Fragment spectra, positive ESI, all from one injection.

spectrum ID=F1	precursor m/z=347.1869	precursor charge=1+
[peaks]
(95.0855,0.013), (104.0494,0.019), (107.0855,0.012)
(109.1012,0.013), (119.0604,0.094) "C7H7N2+", (183.0916,0.010)
(195.0914,0.034), (265.1085,1.000) "C15H13N4O+ (loss of C6H10)", (347.1868,0.778) "C21H23N4O+ (precursor)"
Annotation: Ion C21H23N4O+, likely [M+H]+ of C21H22N4O; structure open. (p = 0.90). Retention time: 614 s.

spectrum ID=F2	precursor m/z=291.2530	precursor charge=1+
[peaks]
(81.0700,0.011), (83.0857,0.025), (85.1013,0.271) "C6H13+"
(89.0597,1.000), (91.0541,0.015), (95.0856,0.011)
(97.1012,0.011), (99.1168,0.012), (107.0702,0.056) "C4H11O3+ (loss of C12H24O)"
(109.1011,0.011), (130.0862,0.021), (133.0859,0.191)
(151.0965,0.291) "C6H15O4+ (loss of C10H20)"
Annotation: Composition C16H35O4+; not identified further. Class: Organooxygen compounds. (p = 1.00). Retention time: 621 s.

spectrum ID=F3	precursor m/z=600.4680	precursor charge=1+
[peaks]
(81.0701,0.014), (83.0857,0.092) "C6H11+", (87.0442,0.017)
(97.0649,0.013), (99.0805,0.046) "C6H11O+", (101.0962,0.437) "C6H13O+"
(115.0754,0.088) "C6H11O2+", (117.0910,1.000) "C6H13O2+", (135.1017,0.010)
(157.1222,0.014), (158.1173,0.015), (159.1381,0.205) "C9H19O2+"
(175.1329,0.291) "C9H19O3+", (217.1800,0.051) "C12H25O3+", (233.1748,0.122) "C12H25O4+"
(291.2172,0.022), (447.3477,0.014), (600.4682,0.023) "C30H66NO10+ (precursor)"
Annotation: Ion C30H66NO10+, likely [M+NH4]+ of C30H62O10; structure open. Class: Organooxygen compounds. (p = 0.95). Retention time: 622 s.
Structure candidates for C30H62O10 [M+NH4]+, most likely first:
  CC(O)COC(C)COC(C)COC(C)COC(C)COC(C)COC(C)COC(C)COC(C)COC(C)C (in silico) 0.12
  not listed 0.88

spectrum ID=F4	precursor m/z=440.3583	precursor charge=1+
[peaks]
(83.0857,0.029), (85.1013,0.229) "C6H13+", (87.0441,0.027)
(89.0597,1.000) "C4H9O2+", (97.1013,0.011), (99.1168,0.022)
(107.0703,0.018), (117.0909,0.034), (130.0862,0.011)
(131.1066,0.039), (133.0859,0.508) "C6H13O3+", (141.1637,0.029)
(151.0965,0.011), (177.1121,0.162) "C8H17O4+", (185.1899,0.030)
(195.1226,0.025), (221.1382,0.014), (229.2162,0.071) "C14H29O2+"
(239.1490,0.024), (273.2426,0.030), (283.1752,0.141) "C12H27O7+ (loss of C10H23N)"
(379.3051,0.011), (423.3317,0.162) "C22H47O7+ (loss of NH3)"
Annotation: Ion C22H50NO7+, likely [M+NH4]+ of C22H46O7; structure open. (p = 1.00). Retention time: 620 s.
Structure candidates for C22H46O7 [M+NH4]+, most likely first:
  CCCCCCCCCCOCCOCCOCCOCCOCCOCCO 0.45
  CC(C)CCCCCCCOCCOCCOCCOCCOCCOCCO 0.06
  not listed 0.49

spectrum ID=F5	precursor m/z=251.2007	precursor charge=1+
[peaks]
(81.0701,0.784) "C6H9+ (loss of C10H18O2)", (83.0857,0.251) "C6H11+ (loss of C10H16O2)", (93.0699,0.529) "C7H9+ (loss of C9H18O2)"
(95.0491,0.275) "C6H7O+ (loss of C10H20O)", (95.0856,1.000) "C7H11+ (loss of C9H16O2)", (105.0699,0.250) "C8H9+ (loss of C8H18O2)"
(107.0855,0.595) "C8H11+ (loss of C8H16O2)", (109.0649,0.303) "C7H9O+ (loss of C9H18O)", (109.1012,0.833) "C8H13+ (loss of C8H14O2)"
(119.0855,0.340) "C9H11+ (loss of C7H16O2)", (121.1012,0.658) "C9H13+ (loss of C7H14O2)", (123.0805,0.351) "C8H11O+ (loss of C8H16O)"
(123.1169,0.399) "C9H15+ (loss of C7H12O2)", (125.0961,0.322) "C8H13O+ (loss of C8H14O)", (131.0856,0.253) "C10H11+ (loss of C6H16O2)"
(133.1012,0.357) "C10H13+ (loss of C6H14O2)", (135.1169,0.490) "C10H15+ (loss of C6H12O2)", (137.0962,0.396) "C9H13O+ (loss of C7H14O)"
(145.1012,0.271), (149.1325,0.297) "C11H17+ (loss of C5H10O2)", (151.1118,0.322) "C10H15O+ (loss of C6H12O)"
(159.1170,0.257), (173.1325,0.279) "C13H17+ (loss of C3H10O2)", (191.1795,0.335) "C14H23+ (loss of C2H4O2)"
(215.1795,0.500) "C16H23+ (loss of 2 H2O)", (233.1541,0.341), (233.1900,0.683) "C16H25O+ (loss of H2O)"
(251.2009,0.897) "C16H27O2+ (precursor)"
Annotation: Composition C16H27O2+; not identified further. (p = 1.00). Retention time: 611 s.

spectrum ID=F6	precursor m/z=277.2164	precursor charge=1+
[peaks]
(79.0544,0.146) "C6H7+ (loss of C12H22O2)", (81.0701,0.445) "C6H9+ (loss of C12H20O2)", (83.0857,0.165) "C6H11+ (loss of C12H18O2)"
(93.0700,0.298) "C7H9+ (loss of C11H20O2)", (95.0856,0.500) "C7H11+ (loss of C11H18O2)", (105.0699,0.234) "C8H9+ (loss of C10H20O2)"
(107.0856,0.372) "C8H11+ (loss of C10H18O2)", (109.1012,0.382) "C8H13+ (loss of C10H16O2)", (119.0856,0.254) "C9H11+ (loss of C9H18O2)"
(121.1012,0.377) "C9H13+ (loss of C9H16O2)", (123.0804,0.180) "C8H11O+ (loss of C10H18O)", (123.1169,0.272) "C9H15+ (loss of C9H14O2)"
(133.1013,0.278) "C10H13+ (loss of C8H16O2)", (135.1169,0.272) "C10H15+ (loss of C8H14O2)", (145.1013,0.142) "C11H13+ (loss of C7H16O2)"
(147.1169,0.248) "C11H15+ (loss of C7H14O2)", (149.1326,0.358) "C11H17+ (loss of C7H12O2)", (159.1170,0.158) "C12H15+ (loss of C6H14O2)"
(161.1326,0.201) "C12H17+ (loss of C6H12O2)", (171.1169,0.149), (179.1431,0.152) "C12H19O+ (loss of C6H10O)"
(231.1749,0.182) "C16H23O+ (loss of C2H6O)", (231.2108,0.190) "C17H27+ (loss of CH2O2)", (241.1951,0.283) "C18H25+ (loss of 2 H2O)"
(249.2215,0.285) "C17H29O+ (loss of CO)", (259.1690,0.270), (259.2051,0.439) "C18H27O+ (loss of H2O)"
(277.2157,1.000) "C18H29O2+ (precursor)"
Annotation: Composition C18H29O2+; not identified further. (p = 1.00). Retention time: 607 s.

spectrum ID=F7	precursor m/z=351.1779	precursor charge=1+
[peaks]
(79.0545,0.032) "C6H7+", (81.0701,0.101) "C6H9+", (83.0857,0.052) "C6H11+"
(85.0649,0.032) "C5H9O+", (91.0543,0.036) "C7H7+", (93.0700,0.059) "C7H9+"
(95.0856,0.124) "C7H11+", (105.0700,0.047) "C8H9+", (107.0856,0.081) "C8H11+"
(109.0650,0.033) "C7H9O+", (109.1013,0.111) "C8H13+", (119.0857,0.058) "C9H11+"
(121.1013,0.088) "C9H13+", (123.0805,0.038) "C8H11O+", (123.1169,0.062) "C9H15+"
(131.0856,0.030) "C10H11+", (133.1013,0.052) "C10H13+", (135.1168,0.064) "C10H15+"
(137.0963,0.037) "C9H13O+", (145.1013,0.034) "C11H13+", (147.1170,0.046) "C11H15+"
(149.1326,0.045) "C11H17+", (159.1169,0.033) "C12H15+ (loss of C5H13NaO6)", (161.1326,0.035) "C12H17+ (loss of C5H11NaO6)"
(163.1484,0.031) "C12H19+ (loss of C5H9NaO6)", (315.2318,0.044), (333.2423,0.065)
(351.1780,1.000) "C17H28NaO6+ (precursor)"
Annotation: Ion formula probably C17H28NaO6+. Another ion of the same compound would help confirm this. (p = 0.73). Retention time: 616 s.

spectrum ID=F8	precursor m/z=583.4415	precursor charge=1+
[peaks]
(81.0701,0.094) "C6H9+", (83.0494,0.036), (83.0857,0.102) "C6H11+"
(85.0652,0.040), (93.0701,0.054) "C7H9+", (95.0494,0.047) "C6H7O+"
(95.0856,0.091) "C7H11+", (97.0650,0.076) "C6H9O+", (99.0806,0.074) "C6H11O+"
(101.0598,0.048) "C5H9O2+", (101.0962,0.319) "C6H13O+", (105.0700,0.041) "C8H9+"
(107.0857,0.073) "C8H11+", (109.0649,0.045) "C7H9O+", (109.1014,0.094) "C8H13+"
(115.0754,0.151) "C6H11O2+", (117.0911,1.000) "C6H13O2+", (119.0858,0.050) "C9H11+"
(121.1013,0.062) "C9H13+", (123.0808,0.045) "C8H11O+", (125.0964,0.041) "C8H13O+"
(133.1017,0.046) "C10H13+", (135.1172,0.043) "C10H15+", (137.0962,0.040) "C9H13O+"
(145.1015,0.036), (159.1381,0.121) "C9H19O2+", (175.1332,0.173) "C9H19O3+"
(233.1740,0.056) "C12H25O4+"
Annotation: Composition C30H63O10+; not identified further. (p = 0.96). Retention time: 624 s.

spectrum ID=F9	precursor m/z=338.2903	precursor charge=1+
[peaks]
(81.0701,0.021), (83.0857,0.024), (85.1013,0.199) "C6H13+"
(87.0441,0.013), (89.0598,1.000), (91.0541,0.012)
(93.0701,0.015), (95.0857,0.026), (105.0699,0.012)
(107.0703,0.070) "C4H11O3+", (107.0855,0.021), (109.1013,0.022)
(117.0910,0.014), (119.0856,0.014), (121.1010,0.015)
(123.1168,0.013), (127.1482,0.025), (130.0862,0.019)
(133.0860,0.427), (135.1170,0.012), (151.0967,0.059) "C6H15O4+ (loss of C11H25NO)"
(171.1746,0.020), (177.1123,0.113), (195.1228,0.401) "C8H19O5+ (loss of C9H21N)"
(215.2006,0.054), (297.1842,0.011), (320.2303,0.015)
(321.2639,0.424) "C17H37O5+ (loss of NH3)"
Annotation: Ion C17H40NO5+, likely [M+NH4]+ of C17H36O5; structure open. (p = 1.00). Retention time: 602 s.
Structure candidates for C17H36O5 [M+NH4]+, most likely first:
  2-[2-[2-(2-nonoxyethoxy)ethoxy]ethoxy]ethanol, CCCCCCCCCOCCOCCOCCOCCO 0.34
  2-[2-[2-[2-(7-methyloctoxy)ethoxy]ethoxy]ethoxy]ethanol, CC(C)CCCCCCOCCOCCOCCOCCO 0.06
  not listed 0.60

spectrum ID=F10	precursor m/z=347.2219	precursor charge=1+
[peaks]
(81.0701,0.123) "C6H9+", (95.0856,0.161) "C7H11+", (97.0649,0.100) "C6H9O+"
(107.0856,0.504) "C8H11+", (109.1012,0.187) "C8H13+", (121.1012,0.139) "C9H13+"
(123.0424,0.088), (125.0961,0.164) "C8H13O+", (147.0440,0.104) "C9H7O2+"
(149.0962,0.140) "C10H13O+ (loss of C11H18O3)", (193.1223,0.713) "C12H17O2+ (loss of C9H14O2)", (207.1017,0.162) "C12H15O3+ (loss of C9H16O)"
(209.0967,0.099), (215.0638,0.226), (217.1224,0.237) "C14H17O2+ (loss of C7H14O2)"
(221.1173,0.540) "C13H17O3+ (loss of C8H14O)", (231.1381,0.433) "C15H19O2+ (loss of C6H12O2)", (251.1432,0.148) "C18H19O+ (loss of C3H12O3)"
(259.1694,0.450) "C17H23O2+ (loss of C4H8O2)", (263.0308,0.109), (265.1085,0.800)
(271.1693,1.000) "C18H23O2+ (loss of C3H8O2)", (287.1652,0.103) "C18H23O3+ (loss of C3H8O)", (287.2007,0.470) "C19H27O2+ (loss of C2H4O2)"
(301.2160,0.117) "C20H29O2+ (loss of CH2O2)", (311.2006,0.384) "C21H27O2+ (loss of 2 H2O)", (329.2115,0.554) "C21H29O3+ (loss of H2O)"
(347.2202,0.203) "C21H31O4+ (precursor)"
Annotation: Composition C21H31O4+; not identified further. (p = 1.00). Retention time: 617 s.

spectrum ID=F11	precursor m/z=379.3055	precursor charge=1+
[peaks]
(81.0700,0.020), (83.0857,0.043) "C6H11+", (85.1013,0.251) "C6H13+"
(87.0441,0.018), (89.0597,1.000) "C4H9O2+", (93.0699,0.013)
(95.0855,0.029), (97.1013,0.019), (99.1169,0.018)
(107.0703,0.021), (107.0855,0.018), (109.1012,0.029)
(117.0909,0.018), (119.0856,0.011), (121.1011,0.016)
(123.1167,0.014), (130.0862,0.018), (133.0859,0.452) "C6H13O3+"
(135.1169,0.013), (141.1638,0.019), (147.1170,0.011)
(151.0966,0.035), (177.1122,0.063) "C8H17O4+", (185.1899,0.013)
(195.1227,0.024), (229.2164,0.021), (239.1490,0.089) "C10H23O6+ (loss of C10H20)"
Annotation: Composition C20H43O6+; not identified further. Class: Organooxygen compounds. (p = 1.00). Retention time: 621 s.

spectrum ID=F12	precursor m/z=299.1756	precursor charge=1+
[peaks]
(81.0701,0.077) "C6H9+", (83.0857,0.037) "C6H11+", (85.0649,0.028) "C5H9O+"
(93.0699,0.034) "C7H9+", (95.0856,0.106) "C7H11+", (97.1012,0.035) "C7H13+"
(100.1121,0.046) "C6H14N+ (loss of C12H9NO2)", (107.0855,0.044) "C8H11+ (loss of C10H12N2O2)", (109.1012,0.093) "C8H13+ (loss of C10H10N2O2)"
(119.0856,0.038) "C9H11+ (loss of C9H12N2O2)", (121.1012,0.050) "C9H13+ (loss of C9H10N2O2)", (123.1169,0.049) "C9H15+ (loss of C9H8N2O2)"
(133.1012,0.035) "C10H13+ (loss of C8H10N2O2)", (135.1168,0.030) "C10H15+ (loss of C8H8N2O2)", (145.1012,0.182) "C11H13+ (loss of C7H10N2O2)"
(147.1169,0.036) "C11H15+ (loss of C7H8N2O2)", (159.1169,0.025) "C12H15+ (loss of C6H8N2O2)", (171.1167,0.028) "C13H15+ (loss of C5H8N2O2)"
(187.0867,0.133) "C11H11N2O+ (loss of C7H12O)", (197.1326,0.032) "C15H17+ (loss of C3H6N2O2)", (200.0706,0.043) "C12H10NO2+ (loss of C6H13N)"
(211.1486,0.030) "C16H19+ (loss of C2H4N2O2)", (215.0817,0.227) "C12H11N2O2+ (loss of C6H12)", (241.0973,0.157) "C14H13N2O2+ (loss of C4H10)"
(243.1137,0.062) "C14H15N2O2+ (loss of C4H8)", (253.1951,0.074), (256.1207,0.129) "C15H16N2O2+•"
(299.1751,1.000) "C18H23N2O2+ (precursor)"
Annotation: Composition C18H23N2O2+; not identified further. (p = 0.98). Retention time: 614 s.

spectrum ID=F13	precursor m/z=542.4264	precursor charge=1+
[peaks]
(81.0701,0.093) "C6H9+", (83.0858,0.088) "C6H11+", (85.0651,0.042) "C5H9O+"
(87.0442,0.053) "C4H7O2+", (89.0598,0.064) "C4H9O2+", (93.0699,0.056) "C7H9+"
(95.0855,0.070) "C7H11+", (97.0650,0.057) "C6H9O+", (99.0805,0.093) "C6H11O+"
(101.0599,0.048) "C5H9O2+", (101.0962,1.000) "C6H13O+", (103.0390,0.088) "C4H7O3+"
(103.0756,0.045) "C5H11O2+", (105.0701,0.041) "C8H9+", (107.0857,0.060) "C8H11+"
(109.0649,0.041) "C7H9O+", (109.1014,0.070) "C8H13+", (115.0755,0.175) "C6H11O2+"
(117.0911,0.852) "C6H13O2+", (121.1012,0.056) "C9H13+", (123.1167,0.048) "C9H15+"
(125.0963,0.040) "C8H13O+", (159.1382,0.998) "C9H19O2+", (175.1331,0.266) "C9H19O3+"
(217.1799,0.142) "C12H25O3+", (233.1749,0.142) "C12H25O4+", (276.2692,0.051) "C19H34N+"
(525.4011,0.044) "C27H57O9+ (loss of NH3)"
Annotation: Ion C27H60NO9+, likely [M+NH4]+ of C27H56O9; structure open. Class: Organooxygen compounds. (p = 0.94). Retention time: 613 s.
Structure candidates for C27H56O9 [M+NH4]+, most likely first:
  CCCOC(C)COC(C)COC(C)COC(C)COC(C)COC(C)COC(C)COC(C)CO 0.17
  CC(O)COC(C)COC(C)COC(C)COC(C)COC(C)COC(C)COC(C)COC(C)C (in silico) 0.10
  not listed 0.73

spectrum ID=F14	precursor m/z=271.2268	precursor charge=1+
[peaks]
(81.0700,0.856) "C6H9+ (loss of C10H22O3)", (83.0856,0.753) "C6H11+ (loss of C10H20O3)", (85.1012,0.176) "C6H13+ (loss of C10H18O3)"
(91.0542,0.165), (93.0699,0.286) "C7H9+ (loss of C9H22O3)", (95.0855,1.000) "C7H11+ (loss of C9H20O3)"
(97.1012,0.946) "C7H13+ (loss of C9H18O3)", (105.0698,0.200), (107.0855,0.288) "C8H11+ (loss of C8H20O3)"
(109.1012,0.904) "C8H13+ (loss of C8H18O3)", (111.1168,0.504) "C8H15+ (loss of C8H16O3)", (113.0960,0.200) "C7H13O+ (loss of C9H18O2)"
(119.0855,0.337), (121.1011,0.387) "C9H13+ (loss of C7H18O3)", (123.1167,0.384) "C9H15+ (loss of C7H16O3)"
(127.1117,0.658) "C8H15O+ (loss of C8H16O2)", (133.1011,0.470) "C10H13+ (loss of C6H18O3)", (135.1167,0.386) "C10H15+ (loss of C6H16O3)"
(137.1324,0.281) "C10H17+ (loss of C6H14O3)", (139.1117,0.168) "C9H15O+ (loss of C7H16O2)", (147.1167,0.415) "C11H15+ (loss of C5H16O3)"
(151.1117,0.193), (151.1480,0.211) "C11H19+ (loss of C5H12O3)", (161.1324,0.378)
(165.1274,0.191), (217.1951,0.923) "C16H25+ (loss of 3 H2O)", (235.2057,0.603) "C16H27O+ (loss of 2 H2O)"
(253.2165,0.171) "C16H29O2+ (loss of H2O)"
Annotation: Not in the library, but it fragments like 12-Hydroxy lauric acid (O=C(O)CCCCCCCCCCCO) offset by +54.0470 = +C4H6. Likely C16H30O3, observed as [M+H]+. The formula is firmer than the structure. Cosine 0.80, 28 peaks. Retention time: 624 s.

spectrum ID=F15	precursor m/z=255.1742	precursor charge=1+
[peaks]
(79.0544,0.163) "C6H7+ (loss of C12H16O)", (81.0701,0.401) "C6H9+ (loss of C12H14O)", (83.0857,0.157) "C6H11+ (loss of C12H12O)"
(93.0700,0.203) "C7H9+ (loss of C11H14O)", (95.0856,0.475) "C7H11+ (loss of C11H12O)", (97.0648,0.135) "C6H9O+ (loss of C12H14)"
(107.0856,0.218) "C8H11+ (loss of C10H12O)", (109.0649,0.383) "C7H9O+ (loss of C11H14)", (109.1012,0.390) "C8H13+ (loss of C10H10O)"
(119.0856,0.133) "C9H11+ (loss of C9H12O)", (121.1012,0.288) "C9H13+ (loss of C9H10O)", (123.1168,0.160) "C9H15+ (loss of C9H8O)"
(133.1012,0.134) "C10H13+ (loss of C8H10O)", (135.1168,0.227) "C10H15+ (loss of C8H8O)", (143.0856,0.131) "C11H11+ (loss of C7H12O)"
(171.1168,0.175) "C13H15+ (loss of C5H8O)", (181.0497,0.196), (185.1325,0.117) "C14H17+ (loss of C4H6O)"
(195.1170,0.673) "C15H15+ (loss of C3H8O)", (199.1118,0.254) "C14H15O+ (loss of C4H8)", (201.1638,0.146) "C15H21+ (loss of C3H2O)"
(213.1276,0.156) "C15H17O+ (loss of C3H6)", (219.1747,0.121), (227.1796,0.222) "C17H23+ (loss of CO)"
(237.1293,0.121), (237.1639,0.247) "C18H21+ (loss of H2O)", (237.1855,0.336)
(255.1759,1.000) "C18H23O+ (precursor)"
Annotation: Composition C18H23O+; not identified further. (p = 1.00). Retention time: 599 s.

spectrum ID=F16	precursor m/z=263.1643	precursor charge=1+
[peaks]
(81.0700,0.027) "C6H9+ (loss of C10H14O3)", (93.0699,0.018) "C7H9+ (loss of C9H14O3)", (95.0855,0.041) "C7H11+ (loss of C9H12O3)"
(105.0699,0.017), (107.0855,0.023) "C8H11+ (loss of C8H12O3)", (109.1012,0.030) "C8H13+ (loss of C8H10O3)"
(119.0855,0.030) "C9H11+ (loss of C7H12O3)", (121.1012,0.028) "C9H13+ (loss of C7H10O3)", (123.1167,0.026) "C9H15+ (loss of C7H8O3)"
(133.1011,0.035) "C10H13+ (loss of C6H10O3)", (135.1167,0.020) "C10H15+ (loss of C6H8O3)", (147.0804,0.205) "C10H11O+ (loss of C6H12O2)"
(147.1167,0.035) "C11H15+ (loss of C5H8O3)", (161.0960,0.024) "C11H13O+ (loss of C5H10O2)", (161.1323,0.019) "C12H17+ (loss of C4H6O3)"
(175.0753,0.109) "C11H11O2+ (loss of C5H12O)", (175.1113,0.022) "C12H15O+ (loss of C4H8O2)", (185.1324,0.029) "C14H17+ (loss of C2H6O3)"
(187.1480,0.017), (189.1272,0.032) "C13H17O+ (loss of C3H6O2)", (199.1480,0.030) "C15H19+ (loss of CH2O2 + H2O)"
(203.1430,0.062) "C14H19O+ (loss of C2H4O2)", (205.1223,0.149) "C13H17O2+ (loss of C3H6O)", (217.1588,0.216) "C15H21O+ (loss of CH2O2)"
(227.1433,0.025) "C16H19O+ (loss of 2 H2O)", (245.1536,0.448) "C16H21O2+ (loss of H2O)", (245.1906,0.025)
(263.1642,1.000) "C16H23O3+ (precursor)"
Annotation: Ion C16H23O3+, likely [M+H]+ of C16H22O3; structure open. (p = 0.94). Retention time: 604 s.

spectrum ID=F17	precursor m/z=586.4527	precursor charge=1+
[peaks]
(81.0701,0.034), (83.0857,0.037), (85.0649,0.019)
(85.1014,0.035), (87.0441,0.033), (87.0806,1.000) "C5H11O+"
(89.0597,0.029), (95.0856,0.030), (97.0650,0.023)
(99.0804,0.036), (101.0598,0.064) "C5H9O2+", (101.0962,0.159) "C6H13O+"
(103.0391,0.087) "C4H7O3+", (103.0754,0.379) "C5H11O2+", (107.0855,0.028)
(109.1012,0.029), (115.0754,0.073) "C6H11O2+", (117.0910,0.264) "C6H13O2+"
(123.0804,0.019), (133.0859,0.020), (145.1224,0.604) "C8H17O2+"
(159.1381,0.074) "C9H19O2+", (161.1174,0.157) "C8H17O3+", (175.1330,0.080) "C9H19O3+"
(203.1643,0.079) "C11H23O3+", (219.1592,0.062) "C11H23O4+", (233.1747,0.032)
(447.3460,0.019)
Annotation: Ion C29H64NO10+, likely [M+NH4]+ of C29H60O10; structure open. (p = 0.93). Retention time: 605 s.

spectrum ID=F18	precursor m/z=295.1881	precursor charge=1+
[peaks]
(81.0700,0.250) "C6H9+", (83.0856,0.159) "C6H11+", (93.0699,0.170) "C7H9+"
(95.0855,0.334) "C7H11+", (105.0699,0.090) "C8H9+ (loss of C7H19NaO4)", (107.0855,0.255) "C8H11+ (loss of C7H17NaO4)"
(109.1012,0.600) "C8H13+ (loss of C7H15NaO4)", (111.0804,0.086) "C7H11O+ (loss of C8H17NaO3)", (119.0855,0.141) "C9H11+ (loss of C6H17NaO4)"
(121.1011,0.248) "C9H13+ (loss of C6H15NaO4)", (123.0803,0.080) "C8H11O+ (loss of C7H17NaO3)", (123.1168,0.170) "C9H15+ (loss of C6H13NaO4)"
(133.1011,0.140) "C10H13+ (loss of C5H15NaO4)", (135.1167,0.174) "C10H15+ (loss of C5H13NaO4)", (137.0961,0.143) "C9H13O+ (loss of C6H15NaO3)"
(147.1168,0.119) "C11H15+ (loss of C4H13NaO4)", (149.1325,1.000) "C11H17+ (loss of C4H11NaO4)", (151.1117,0.091) "C10H15O+ (loss of C5H13NaO3)"
(161.1324,0.108) "C12H17+ (loss of C3H11NaO4)", (179.1429,0.164) "C12H19O+ (loss of C3H9NaO3)", (201.1637,0.129) "C15H21+ (loss of H7NaO4)"
(219.1744,0.086) "C15H23O+ (loss of H5NaO3)", (231.2106,0.089), (241.1951,0.097)
(249.2215,0.101), (259.2057,0.150), (277.2162,0.546)
(295.1884,0.250) "C15H28NaO4+ (precursor)"
Annotation: Composition C15H28NaO4+; not identified further. Another ion of the same compound would help confirm this. (p = 0.98). Retention time: 609 s.

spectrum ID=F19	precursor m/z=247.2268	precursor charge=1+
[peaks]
(81.0700,0.021), (83.0856,0.016), (85.1013,0.486) "C6H13+ (loss of C8H18O3)"
(89.0597,1.000), (95.0855,0.025), (99.1168,0.015)
(105.0698,0.016), (107.0703,0.705) "C4H11O3+ (loss of C10H20)", (109.1011,0.024)
(119.0856,0.020), (121.1012,0.026), (130.0862,0.026)
(133.1011,0.023), (135.0803,0.022), (135.1167,0.017)
(145.1012,0.026), (147.0804,0.019), (159.1168,0.024)
(173.0961,0.015), (173.1323,0.021), (187.1121,0.020)
(187.1481,0.035), (189.1274,0.028), (189.1637,0.015)
(201.1637,0.021), (205.1587,0.028), (229.1590,0.063)
(229.1941,0.025)
Annotation: Ion C14H31O3+, likely [M+H]+ of C14H30O3; structure open. (p = 0.98). Retention time: 622 s.
Structure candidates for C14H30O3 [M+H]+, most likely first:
  2-(2-decoxyethoxy)ethanol, CCCCCCCCCCOCCOCCO 0.37
  not listed 0.63

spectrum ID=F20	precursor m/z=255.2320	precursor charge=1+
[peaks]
(79.0544,0.219) "C6H7+ (loss of C10H24O2)", (81.0700,0.906) "C6H9+ (loss of C10H22O2)", (83.0857,1.000) "C6H11+ (loss of C10H20O2)"
(85.0649,0.161) "C5H9O+ (loss of C11H22O)", (85.1013,0.373) "C6H13+ (loss of C10H18O2)", (93.0699,0.540) "C7H9+ (loss of C9H22O2)"
(95.0855,0.901) "C7H11+ (loss of C9H20O2)", (97.0648,0.423) "C6H9O+ (loss of C10H22O)", (97.1012,0.792) "C7H13+ (loss of C9H18O2)"
(99.0805,0.142) "C6H11O+ (loss of C10H20O)", (107.0855,0.607) "C8H11+ (loss of C8H20O2)", (109.1012,0.601) "C8H13+ (loss of C8H18O2)"
(111.0804,0.350) "C7H11O+ (loss of C9H20O)", (111.1168,0.253) "C8H15+ (loss of C8H16O2)", (121.1012,0.783) "C9H13+ (loss of C7H18O2)"
(123.1168,0.436) "C9H15+ (loss of C7H16O2)", (125.0961,0.307) "C8H13O+ (loss of C8H18O)", (135.1168,0.828) "C10H15+ (loss of C6H16O2)"
(137.1324,0.195) "C10H17+ (loss of C6H14O2)", (139.1117,0.340) "C9H15O+ (loss of C7H16O)", (149.1325,0.667)
(153.1273,0.259) "C10H17O+ (loss of C6H14O)", (163.1481,0.459), (167.1431,0.186) "C11H19O+ (loss of C5H12O)"
(177.1638,0.207) "C13H21+ (loss of C3H10O2)", (219.2108,0.788) "C16H27+ (loss of 2 H2O)", (237.1851,0.182)
(237.2215,0.405) "C16H29O+ (loss of H2O)"
Annotation: Composition C16H31O2+; not identified further. Class: Fatty Acyls. (p = 1.00). Retention time: 608 s.

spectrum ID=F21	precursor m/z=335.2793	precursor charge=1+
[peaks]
(81.0701,0.011), (83.0857,0.034) "C6H11+", (85.1013,0.246)
(87.0441,0.013) "C4H7O2+", (89.0597,1.000), (95.0856,0.015)
(97.1012,0.015), (99.1168,0.018), (107.0703,0.064) "C4H11O3+"
(107.0854,0.010), (109.1012,0.013), (130.0863,0.014)
(133.0859,0.350), (141.1637,0.013) "C10H21+ (loss of C8H18O5)", (151.0965,0.052) "C6H15O4+ (loss of C12H24O)"
(177.1122,0.060), (195.1227,0.191) "C8H19O5+ (loss of C10H20)", (229.2160,0.014) "C14H29O2+ (loss of C4H10O3)"
Annotation: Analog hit: Tetraethyleneglycol monobutyl ether | CCCCOCCOCCOCCOCCO | [M+H]+ | delta +84.0939 | +C6H12. So [M+H]+ of C18H38O5. Treat the relationship as a lead only. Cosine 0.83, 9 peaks. Retention time: 621 s.

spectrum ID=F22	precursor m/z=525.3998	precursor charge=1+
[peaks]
(81.0701,0.055) "C6H9+", (83.0857,0.099) "C6H11+", (85.0649,0.024)
(87.0442,0.030), (91.0544,0.021), (93.0700,0.026)
(95.0856,0.049) "C7H11+", (97.0649,0.038), (99.0806,0.071) "C6H11O+"
(101.0598,0.035), (101.0962,0.302) "C6H13O+", (105.0700,0.023)
(107.0856,0.035), (109.0648,0.023), (109.1013,0.078) "C8H13+"
(115.0755,0.113) "C6H11O2+", (117.0911,1.000) "C6H13O2+", (119.0855,0.022)
(121.1013,0.026), (125.0961,0.025), (133.1012,0.025)
(147.1165,0.020), (158.1180,0.020), (159.1381,0.117) "C9H19O2+"
(173.1175,0.020), (175.1331,0.188) "C9H19O3+", (233.1747,0.059) "C12H25O4+"
(447.3474,0.034)
Annotation: Ion C27H57O9+, likely [M+H]+ of C27H56O9; structure open. (p = 0.95). Retention time: 607 s.
Structure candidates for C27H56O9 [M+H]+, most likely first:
  CCCOC(C)COC(C)COC(C)COC(C)COC(C)COC(C)COC(C)COC(C)CO 0.10
  CC(O)COC(C)COC(C)COC(C)COC(C)COC(C)COC(C)COC(C)COC(C)C (in silico) 0.05
  not listed 0.85

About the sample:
Source given for the study: environmental samples
Acquired on: Q Exactive
Material: aerosol filter extract
Project: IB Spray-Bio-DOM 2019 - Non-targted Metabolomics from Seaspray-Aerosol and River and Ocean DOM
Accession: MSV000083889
